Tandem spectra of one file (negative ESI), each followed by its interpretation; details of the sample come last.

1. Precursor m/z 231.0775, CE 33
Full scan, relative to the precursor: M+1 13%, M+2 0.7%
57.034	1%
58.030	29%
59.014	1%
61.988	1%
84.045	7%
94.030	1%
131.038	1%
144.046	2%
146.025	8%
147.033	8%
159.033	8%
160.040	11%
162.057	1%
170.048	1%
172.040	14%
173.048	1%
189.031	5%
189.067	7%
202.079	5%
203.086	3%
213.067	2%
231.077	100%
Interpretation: Likely formula C12H12N2O3 ([M-H]-, ion C12H11N2O3-). Estimated probability 0.99. Retention 1.7 min.
Fragment ions: 58.030 = C2H4NO- loss of C10H7NO2; 84.045 = C4H6NO- loss of C8H5NO2; 144.046 = C9H6NO- loss of C3H5NO2; 147.033 = C8H5NO2-•; 159.033 = C9H5NO2-•; 160.040 = C9H6NO2- loss of C3H5NO; 172.040 = C10H6NO2- loss of C2H5NO; 189.031 = C9H5N2O3- loss of C3H6; 189.067 = C10H9N2O2- loss of C2H2O; 213.067 = C12H9N2O2- loss of H2O; 231.077 = C12H11N2O3- precursor

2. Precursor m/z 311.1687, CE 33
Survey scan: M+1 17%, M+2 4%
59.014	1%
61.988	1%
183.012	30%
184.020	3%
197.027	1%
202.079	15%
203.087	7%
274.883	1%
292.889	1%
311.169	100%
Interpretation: Likely formula C17H28O3S ([M-H]-, ion C17H27O3S-). Likely class: Benzene and substituted derivatives. Estimated probability 0.99. Retention 0.5 min.
Structure candidates for C17H28O3S [M-H]-, most likely first: 4-undecan-3-ylbenzenesulfonic acid, CCCCCCCCC(CC)c1ccc(S(=O)(=O)O)cc1 0.06; C11-LAS, CCCCCCC(CCCC)c1ccc(S(=O)(=O)O)cc1 0.06; 4-undecan-2-ylbenzenesulfonic acid, CCCCCCCCCC(C)c1ccc(S(=O)(=O)O)cc1 0.05; 4-undecan-6-ylbenzenesulfonic acid, CCCCCC(CCCCC)c1ccc(S(=O)(=O)O)cc1 0.04; 4-undecan-4-ylbenzenesulfonic acid, CCCCCCCC(CCC)c1ccc(S(=O)(=O)O)cc1 (in silico) 0.03; other 0.76
Fragment ions: 59.014 = C2H3O2-; 183.012 = C8H7O3S- loss of C9H20; 184.020 = C8H8O3S-•; 197.027 = C9H9O3S- loss of C8H18; 311.169 = C17H27O3S- precursor

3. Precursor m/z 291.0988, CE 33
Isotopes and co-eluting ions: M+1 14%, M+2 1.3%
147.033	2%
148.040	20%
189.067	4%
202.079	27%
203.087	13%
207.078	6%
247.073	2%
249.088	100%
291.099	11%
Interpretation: Ion formula probably C14H15N2O5-. Estimated probability 0.51. Retention 1.6 min.
Fragment ions: 148.040 = C8H6NO2- loss of C6H9NO3; 189.067 = C10H9N2O2- loss of C4H6O3; 207.078 = C10H11N2O3- loss of C4H4O2; 249.088 = C12H13N2O4- loss of C2H2O; 291.099 = C14H15N2O5- precursor

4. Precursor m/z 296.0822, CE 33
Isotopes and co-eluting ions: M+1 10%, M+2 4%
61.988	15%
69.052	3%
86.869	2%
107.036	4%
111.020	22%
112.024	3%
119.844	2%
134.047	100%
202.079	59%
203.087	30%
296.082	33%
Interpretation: The ion is C11H14N5O3S-. Estimated probability 1.00. Retention 2.2 min.
Fragment ions: 111.020 = C4H3N2O2- loss of C7H11N3OS; 134.047 = C5H4N5- loss of C6H10O3S; 296.082 = C11H14N5O3S- precursor

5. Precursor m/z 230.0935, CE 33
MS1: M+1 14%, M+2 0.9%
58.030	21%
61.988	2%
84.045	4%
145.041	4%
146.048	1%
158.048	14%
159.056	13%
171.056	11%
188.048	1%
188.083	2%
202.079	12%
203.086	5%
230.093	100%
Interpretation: The ion is C12H12N3O2-. Estimated probability 1.00. Retention 2.0 min.
Fragment ions: 58.030 = C2H4NO- loss of C10H8N2O; 84.045 = C4H6NO- loss of C8H6N2O; 145.041 = C8H5N2O- loss of C4H7NO; 158.048 = C9H6N2O-•; 159.056 = C9H7N2O- loss of C3H5NO; 171.056 = C10H7N2O- loss of C2H5NO; 188.083 = C10H10N3O- loss of C2H2O; 230.093 = C12H12N3O2- precursor

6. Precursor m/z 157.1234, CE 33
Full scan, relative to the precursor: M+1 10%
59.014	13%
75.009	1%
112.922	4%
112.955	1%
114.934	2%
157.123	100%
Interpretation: Likely formula C9H18O2 ([M-H]-, ion C9H17O2-). Estimated probability 0.98. Retention 1.3 min.
Structure candidates for C9H18O2 [M-H]-, most likely first: Heptyl acetate, CCCCCCCOC(C)=O 0.14; 3,5,5-trimethyl-hexanoic acid, CC(CC(=O)O)CC(C)(C)C 0.07; other 0.79
Fragment ions: 59.014 = C2H3O2- loss of C7H14; 157.123 = C9H17O2- precursor

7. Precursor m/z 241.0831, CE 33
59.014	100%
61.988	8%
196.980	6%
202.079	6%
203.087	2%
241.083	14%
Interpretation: Likely formula C10H14N2O5 ([M-H]-, ion C10H13N2O5-). Estimated probability 0.99. Retention 2.3 min.
Structure candidates for C10H14N2O5 [M-H]-, most likely first: Thymidine, Cc1cn(C2CC(O)C(CO)O2)c(=O)[nH]c1=O 0.34; CC(=O)OCCOCn1c(=O)[nH]cc(C)c1=O 0.07; CC(=O)OCC(CO)n1cc(C)c(=O)[nH]c1=O 0.03; other 0.56
Fragment ions: 59.014 = C2H3O2- loss of C8H10N2O3; 241.083 = C10H13N2O5- precursor

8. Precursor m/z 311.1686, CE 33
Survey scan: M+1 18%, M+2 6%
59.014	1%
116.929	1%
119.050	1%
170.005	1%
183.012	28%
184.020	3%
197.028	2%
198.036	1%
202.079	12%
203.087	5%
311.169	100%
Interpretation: Likely formula C17H28O3S ([M-H]-, ion C17H27O3S-). Likely class: Benzene and substituted derivatives. Estimated probability 0.98. Retention 1.1 min.
Structure candidates for C17H28O3S [M-H]-, most likely first: 4-undecan-3-ylbenzenesulfonic acid, CCCCCCCCC(CC)c1ccc(S(=O)(=O)O)cc1 0.06; C11-LAS, CCCCCCC(CCCC)c1ccc(S(=O)(=O)O)cc1 0.06; 4-undecan-2-ylbenzenesulfonic acid, CCCCCCCCCC(C)c1ccc(S(=O)(=O)O)cc1 0.05; 4-undecan-6-ylbenzenesulfonic acid, CCCCCC(CCCCC)c1ccc(S(=O)(=O)O)cc1 0.04; 4-undecan-4-ylbenzenesulfonic acid, CCCCCCCC(CCC)c1ccc(S(=O)(=O)O)cc1 (in silico) 0.03; other 0.76
Fragment ions: 59.014 = C2H3O2-; 183.012 = C8H7O3S- loss of C9H20; 184.020 = C8H8O3S-•; 197.028 = C9H9O3S- loss of C8H18; 311.169 = C17H27O3S- precursor

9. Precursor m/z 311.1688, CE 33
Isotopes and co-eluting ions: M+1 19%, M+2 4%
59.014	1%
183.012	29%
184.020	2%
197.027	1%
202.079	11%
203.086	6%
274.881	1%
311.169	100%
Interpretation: Likely formula C17H28O3S ([M-H]-, ion C17H27O3S-). Likely class: Benzene and substituted derivatives. Estimated probability 0.99. Retention 0.1 min.
Structure candidates for C17H28O3S [M-H]-, most likely first: 4-undecan-3-ylbenzenesulfonic acid, CCCCCCCCC(CC)c1ccc(S(=O)(=O)O)cc1 0.06; C11-LAS, CCCCCCC(CCCC)c1ccc(S(=O)(=O)O)cc1 0.06; 4-undecan-2-ylbenzenesulfonic acid, CCCCCCCCCC(C)c1ccc(S(=O)(=O)O)cc1 0.05; 4-undecan-6-ylbenzenesulfonic acid, CCCCCC(CCCCC)c1ccc(S(=O)(=O)O)cc1 0.04; 4-undecan-4-ylbenzenesulfonic acid, CCCCCCCC(CCC)c1ccc(S(=O)(=O)O)cc1 (in silico) 0.03; other 0.76
Fragment ions: 183.012 = C8H7O3S- loss of C9H20; 197.027 = C9H9O3S- loss of C8H18; 311.169 = C17H27O3S- precursor

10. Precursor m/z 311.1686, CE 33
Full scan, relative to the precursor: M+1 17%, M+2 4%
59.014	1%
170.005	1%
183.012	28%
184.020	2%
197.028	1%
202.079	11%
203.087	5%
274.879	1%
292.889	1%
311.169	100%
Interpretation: Likely formula C17H28O3S ([M-H]-, ion C17H27O3S-). Likely class: Benzene and substituted derivatives. Estimated probability 0.99. Retention 0.6 min.
Structure candidates for C17H28O3S [M-H]-, most likely first: 4-undecan-3-ylbenzenesulfonic acid, CCCCCCCCC(CC)c1ccc(S(=O)(=O)O)cc1 0.06; C11-LAS, CCCCCCC(CCCC)c1ccc(S(=O)(=O)O)cc1 0.06; 4-undecan-2-ylbenzenesulfonic acid, CCCCCCCCCC(C)c1ccc(S(=O)(=O)O)cc1 0.05; 4-undecan-6-ylbenzenesulfonic acid, CCCCCC(CCCCC)c1ccc(S(=O)(=O)O)cc1 0.04; 4-undecan-4-ylbenzenesulfonic acid, CCCCCCCC(CCC)c1ccc(S(=O)(=O)O)cc1 (in silico) 0.03; other 0.76
Fragment ions: 59.014 = C2H3O2-; 183.012 = C8H7O3S- loss of C9H20; 197.028 = C9H9O3S- loss of C8H18; 311.169 = C17H27O3S- precursor

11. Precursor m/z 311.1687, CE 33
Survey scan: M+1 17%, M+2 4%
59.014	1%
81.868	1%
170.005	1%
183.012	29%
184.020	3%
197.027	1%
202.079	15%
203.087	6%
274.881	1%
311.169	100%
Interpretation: Likely formula C17H28O3S ([M-H]-, ion C17H27O3S-). Likely class: Benzene and substituted derivatives. Estimated probability 0.99. Retention 0.3 min.
Structure candidates for C17H28O3S [M-H]-, most likely first: 4-undecan-3-ylbenzenesulfonic acid, CCCCCCCCC(CC)c1ccc(S(=O)(=O)O)cc1 0.06; C11-LAS, CCCCCCC(CCCC)c1ccc(S(=O)(=O)O)cc1 0.06; 4-undecan-2-ylbenzenesulfonic acid, CCCCCCCCCC(C)c1ccc(S(=O)(=O)O)cc1 0.05; 4-undecan-6-ylbenzenesulfonic acid, CCCCCC(CCCCC)c1ccc(S(=O)(=O)O)cc1 0.04; 4-undecan-4-ylbenzenesulfonic acid, CCCCCCCC(CCC)c1ccc(S(=O)(=O)O)cc1 (in silico) 0.03; other 0.76
Fragment ions: 183.012 = C8H7O3S- loss of C9H20; 184.020 = C8H8O3S-•; 311.169 = C17H27O3S- precursor

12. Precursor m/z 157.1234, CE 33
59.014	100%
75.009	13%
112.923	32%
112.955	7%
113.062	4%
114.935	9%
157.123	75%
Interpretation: Likely formula C9H18O2 ([M-H]-, ion C9H17O2-). Estimated probability 0.97. Retention 0.2 min.
Structure candidates for C9H18O2 [M-H]-, most likely first: Heptyl acetate, CCCCCCCOC(C)=O 0.07; 3,5,5-trimethyl-hexanoic acid, CC(CC(=O)O)CC(C)(C)C 0.07; other 0.86
Fragment ions: 59.014 = C2H3O2- loss of C7H14; 113.062 = C6H9O2- loss of C3H8; 157.123 = C9H17O2- precursor

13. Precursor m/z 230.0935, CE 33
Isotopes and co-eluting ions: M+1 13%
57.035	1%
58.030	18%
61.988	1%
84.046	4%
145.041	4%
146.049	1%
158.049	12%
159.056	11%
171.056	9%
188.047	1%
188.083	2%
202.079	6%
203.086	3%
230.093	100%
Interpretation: Likely formula C12H13N3O2 ([M-H]-, ion C12H12N3O2-). Estimated probability 0.98. Retention 1.9 min.
Structure candidates for C12H13N3O2 [M-H]-, most likely first: CC(=O)NCCc1c[nH]c2ccc(N=O)cc12 (in silico) 0.09; CC(=O)NC1Cc2cccc3[nH]c(=O)n(c23)C1 0.04; other 0.87
Fragment ions: 58.030 = C2H4NO- loss of C10H8N2O; 84.046 = C4H6NO- loss of C8H6N2O; 145.041 = C8H5N2O- loss of C4H7NO; 158.049 = C9H6N2O-•; 159.056 = C9H7N2O- loss of C3H5NO; 171.056 = C10H7N2O- loss of C2H5NO; 188.047 = C9H6N3O2- loss of C3H6; 188.083 = C10H10N3O- loss of C2H2O; 230.093 = C12H12N3O2- precursor

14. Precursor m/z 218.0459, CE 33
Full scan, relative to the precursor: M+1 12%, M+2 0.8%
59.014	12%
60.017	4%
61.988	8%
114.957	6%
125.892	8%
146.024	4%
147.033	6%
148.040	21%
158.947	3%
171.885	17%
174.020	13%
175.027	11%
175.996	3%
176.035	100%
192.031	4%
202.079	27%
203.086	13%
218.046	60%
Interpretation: Likely formula C11H9NO4 ([M-H]-, ion C11H8NO4-). Estimated probability 0.98. Retention 1.3 min.
Fragment ions: 59.014 = C2H3O2- loss of C9H5NO2; 148.040 = C8H6NO2- loss of C3H2O2; 175.027 = C9H5NO3-•; 176.035 = C9H6NO3- loss of C2H2O; 218.046 = C11H8NO4- precursor

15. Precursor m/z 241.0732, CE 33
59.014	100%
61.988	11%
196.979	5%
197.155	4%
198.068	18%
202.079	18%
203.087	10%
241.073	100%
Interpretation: The ion is C12H9N4O2-. Likely class: Pteridines and derivatives. Estimated probability 1.00. Retention 1.7 min.
Fragment ions: 59.014 = C2H3O2- loss of C10H6N4; 198.068 = C11H8N3O- loss of HNCO; 241.073 = C12H9N4O2- precursor

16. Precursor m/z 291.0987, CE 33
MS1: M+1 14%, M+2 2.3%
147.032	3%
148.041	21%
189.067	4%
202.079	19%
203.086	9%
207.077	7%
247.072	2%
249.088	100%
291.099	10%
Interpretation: Ion formula probably C14H15N2O5-. Estimated probability 0.51. Retention 1.8 min.
Fragment ions: 148.041 = C8H6NO2- loss of C6H9NO3; 189.067 = C10H9N2O2- loss of C4H6O3; 207.077 = C10H11N2O3- loss of C4H4O2; 249.088 = C12H13N2O4- loss of C2H2O; 291.099 = C14H15N2O5- precursor

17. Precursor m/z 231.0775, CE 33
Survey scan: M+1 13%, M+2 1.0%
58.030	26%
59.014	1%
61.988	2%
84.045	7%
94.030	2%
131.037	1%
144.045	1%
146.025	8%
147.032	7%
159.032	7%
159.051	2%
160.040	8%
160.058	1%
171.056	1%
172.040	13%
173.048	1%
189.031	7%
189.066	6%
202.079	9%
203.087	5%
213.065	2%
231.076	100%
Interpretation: Likely formula C12H12N2O3 ([M-H]-, ion C12H11N2O3-). Estimated probability 0.99. Retention 1.8 min.
Fragment ions: 58.030 = C2H4NO- loss of C10H7NO2; 59.014 = C2H3O2- loss of C10H8N2O; 84.045 = C4H6NO- loss of C8H5NO2; 94.030 = C5H4NO- loss of C7H7NO2; 144.045 = C9H6NO- loss of C3H5NO2; 147.032 = C8H5NO2-•; 159.032 = C9H5NO2-•; 160.040 = C9H6NO2- loss of C3H5NO; 171.056 = C10H7N2O- loss of C2H4O2; 172.040 = C10H6NO2- loss of C2H5NO; 189.031 = C9H5N2O3- loss of C3H6; 189.066 = C10H9N2O2- loss of C2H2O; 231.076 = C12H11N2O3- precursor

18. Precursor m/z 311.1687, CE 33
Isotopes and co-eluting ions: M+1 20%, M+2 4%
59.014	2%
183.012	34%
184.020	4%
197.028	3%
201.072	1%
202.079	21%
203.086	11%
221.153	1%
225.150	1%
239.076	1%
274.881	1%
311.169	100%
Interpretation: Likely formula C17H28O3S ([M-H]-, ion C17H27O3S-). Likely class: Benzene and substituted derivatives. Estimated probability 0.99. Retention 0.7 min.
Structure candidates for C17H28O3S [M-H]-, most likely first: 4-undecan-3-ylbenzenesulfonic acid, CCCCCCCCC(CC)c1ccc(S(=O)(=O)O)cc1 0.06; C11-LAS, CCCCCCC(CCCC)c1ccc(S(=O)(=O)O)cc1 0.06; 4-undecan-2-ylbenzenesulfonic acid, CCCCCCCCCC(C)c1ccc(S(=O)(=O)O)cc1 0.05; 4-undecan-6-ylbenzenesulfonic acid, CCCCCC(CCCCC)c1ccc(S(=O)(=O)O)cc1 0.04; 4-undecan-4-ylbenzenesulfonic acid, CCCCCCCC(CCC)c1ccc(S(=O)(=O)O)cc1 (in silico) 0.03; other 0.76
Fragment ions: 59.014 = C2H3O2-; 183.012 = C8H7O3S- loss of C9H20; 184.020 = C8H8O3S-•; 197.028 = C9H9O3S- loss of C8H18; 311.169 = C17H27O3S- precursor

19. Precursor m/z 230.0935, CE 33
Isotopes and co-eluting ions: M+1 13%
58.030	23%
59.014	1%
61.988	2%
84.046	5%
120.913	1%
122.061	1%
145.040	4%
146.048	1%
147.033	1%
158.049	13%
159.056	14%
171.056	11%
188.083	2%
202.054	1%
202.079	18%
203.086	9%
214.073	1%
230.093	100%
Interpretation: Likely formula C12H13N3O2 ([M-H]-, ion C12H12N3O2-). Estimated probability 0.98. Retention 1.8 min.
Structure candidates for C12H13N3O2 [M-H]-, most likely first: CC(=O)NCCc1c[nH]c2ccc(N=O)cc12 (in silico) 0.09; CC(=O)NC1Cc2cccc3[nH]c(=O)n(c23)C1 0.04; other 0.87
Fragment ions: 58.030 = C2H4NO- loss of C10H8N2O; 59.014 = C2H3O2- loss of C10H9N3; 84.046 = C4H6NO- loss of C8H6N2O; 145.040 = C8H5N2O- loss of C4H7NO; 158.049 = C9H6N2O-•; 159.056 = C9H7N2O- loss of C3H5NO; 171.056 = C10H7N2O- loss of C2H5NO; 188.083 = C10H10N3O- loss of C2H2O; 230.093 = C12H12N3O2- precursor

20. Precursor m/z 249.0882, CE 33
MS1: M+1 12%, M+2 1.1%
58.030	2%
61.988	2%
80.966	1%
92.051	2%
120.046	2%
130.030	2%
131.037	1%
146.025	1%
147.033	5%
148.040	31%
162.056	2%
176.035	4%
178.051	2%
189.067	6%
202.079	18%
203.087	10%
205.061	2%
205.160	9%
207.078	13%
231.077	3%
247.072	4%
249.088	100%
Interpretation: The ion is C12H13N2O4-. Estimated probability 1.00. Retention 1.8 min.
Fragment ions: 58.030 = C2H4NO- loss of C10H9NO3; 92.051 = C6H6N- loss of C6H7NO4; 120.046 = C7H6NO- loss of C5H7NO3; 147.033 = C8H5NO2-•; 148.040 = C8H6NO2- loss of C4H7NO2; 162.056 = C9H8NO2- loss of C3H5NO2; 176.035 = C9H6NO3- loss of C3H7NO; 178.051 = C9H8NO3- loss of C3H5NO; 189.067 = C10H9N2O2- loss of C2H4O2; 205.061 = C10H9N2O3- loss of C2H4O; 207.078 = C10H11N2O3- loss of C2H2O; 231.077 = C12H11N2O3- loss of H2O; 249.088 = C12H13N2O4- precursor

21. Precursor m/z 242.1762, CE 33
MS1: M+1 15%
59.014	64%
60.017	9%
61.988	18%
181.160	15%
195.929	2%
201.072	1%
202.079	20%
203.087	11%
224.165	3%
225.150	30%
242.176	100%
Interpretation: The ion is C13H24NO3-. Estimated probability 0.95. Retention 2.4 min.
Fragment ions: 59.014 = C2H3O2- loss of C11H21NO; 181.160 = C12H21O- loss of CH3NO2; 224.165 = C13H22NO2- loss of H2O; 225.150 = C13H21O3- loss of NH3; 242.176 = C13H24NO3- precursor

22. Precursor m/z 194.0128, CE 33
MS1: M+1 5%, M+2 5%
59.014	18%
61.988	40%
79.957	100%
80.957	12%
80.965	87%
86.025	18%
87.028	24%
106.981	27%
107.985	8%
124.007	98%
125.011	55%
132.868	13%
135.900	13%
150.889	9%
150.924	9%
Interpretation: The ion is C5H8NO5S-. Likely class: Organic sulfonic acids and derivatives. Estimated probability 0.96. Retention 2.5 min.
Fragment ions: 59.014 = C2H3O2- loss of C3H5NO3S; 80.965 = HO3S- loss of C5H7NO2; 86.025 = C3H4NO2- loss of C2H4O3S; 106.981 = C2H3O3S- loss of C3H5NO2; 124.007 = C2H6NO3S- loss of C3H2O2; 125.011 = C5H3NO3-•

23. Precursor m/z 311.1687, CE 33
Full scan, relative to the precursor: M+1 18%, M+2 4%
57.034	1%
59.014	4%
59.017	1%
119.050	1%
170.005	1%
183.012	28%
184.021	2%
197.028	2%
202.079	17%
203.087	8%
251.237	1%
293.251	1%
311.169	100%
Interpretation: Likely formula C17H28O3S ([M-H]-, ion C17H27O3S-). Likely class: Benzene and substituted derivatives. Estimated probability 0.98. Retention 1.3 min.
Structure candidates for C17H28O3S [M-H]-, most likely first: 4-undecan-3-ylbenzenesulfonic acid, CCCCCCCCC(CC)c1ccc(S(=O)(=O)O)cc1 0.06; C11-LAS, CCCCCCC(CCCC)c1ccc(S(=O)(=O)O)cc1 0.06; 4-undecan-2-ylbenzenesulfonic acid, CCCCCCCCCC(C)c1ccc(S(=O)(=O)O)cc1 0.05; 4-undecan-6-ylbenzenesulfonic acid, CCCCCC(CCCCC)c1ccc(S(=O)(=O)O)cc1 0.04; 4-undecan-4-ylbenzenesulfonic acid, CCCCCCCC(CCC)c1ccc(S(=O)(=O)O)cc1 (in silico) 0.03; other 0.76
Fragment ions: 59.014 = C2H3O2-; 183.012 = C8H7O3S- loss of C9H20; 197.028 = C9H9O3S- loss of C8H18; 311.169 = C17H27O3S- precursor

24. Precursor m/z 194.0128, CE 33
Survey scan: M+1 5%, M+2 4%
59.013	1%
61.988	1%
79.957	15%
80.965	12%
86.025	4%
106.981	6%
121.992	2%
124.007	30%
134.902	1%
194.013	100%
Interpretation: Likely formula C5H9NO5S ([M-H]-, ion C5H8NO5S-). Likely class: Organic sulfonic acids and derivatives. Estimated probability 0.93. Retention 2.4 min.
Structure candidates for C5H9NO5S [M-H]-, most likely first: 2-(2-oxopropanoylamino)ethanesulfonic acid, CC(=O)C(=O)NCCS(=O)(=O)O (in silico) 0.22; other 0.78
Fragment ions: 80.965 = HO3S- loss of C5H7NO2; 86.025 = C3H4NO2- loss of C2H4O3S; 106.981 = C2H3O3S- loss of C3H5NO2; 121.992 = C2H4NO3S- loss of C3H4O2; 124.007 = C2H6NO3S- loss of C3H2O2; 194.013 = C5H8NO5S- precursor

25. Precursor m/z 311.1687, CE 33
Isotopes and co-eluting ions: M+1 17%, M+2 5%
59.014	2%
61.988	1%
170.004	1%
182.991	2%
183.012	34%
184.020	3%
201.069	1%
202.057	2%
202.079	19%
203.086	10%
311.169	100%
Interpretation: Likely formula C17H28O3S ([M-H]-, ion C17H27O3S-). Likely class: Benzene and substituted derivatives. Estimated probability 0.98. Retention 1.5 min.
Structure candidates for C17H28O3S [M-H]-, most likely first: 4-undecan-3-ylbenzenesulfonic acid, CCCCCCCCC(CC)c1ccc(S(=O)(=O)O)cc1 0.06; C11-LAS, CCCCCCC(CCCC)c1ccc(S(=O)(=O)O)cc1 0.06; 4-undecan-2-ylbenzenesulfonic acid, CCCCCCCCCC(C)c1ccc(S(=O)(=O)O)cc1 0.05; 4-undecan-6-ylbenzenesulfonic acid, CCCCCC(CCCCC)c1ccc(S(=O)(=O)O)cc1 0.04; 4-undecan-4-ylbenzenesulfonic acid, CCCCCCCC(CCC)c1ccc(S(=O)(=O)O)cc1 (in silico) 0.03; other 0.76
Fragment ions: 59.014 = C2H3O2-; 183.012 = C8H7O3S- loss of C9H20; 311.169 = C17H27O3S- precursor

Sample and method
Instrument: Thermo Orbitrap Exploris 120
Run type: pooled QC
Sample metadata: material: Colon; chromatography: HILIC; ACQUITY UPLC BEH Amide (150 x 2.1 mm, 1.7 μm)
Title: The colon tissues from TIGARf/f mice,DSS-induced TIGARf/f mice,TIGARf/fVil1-Cre mice and DSS-induced TIGARf/fVil1-Cre mice
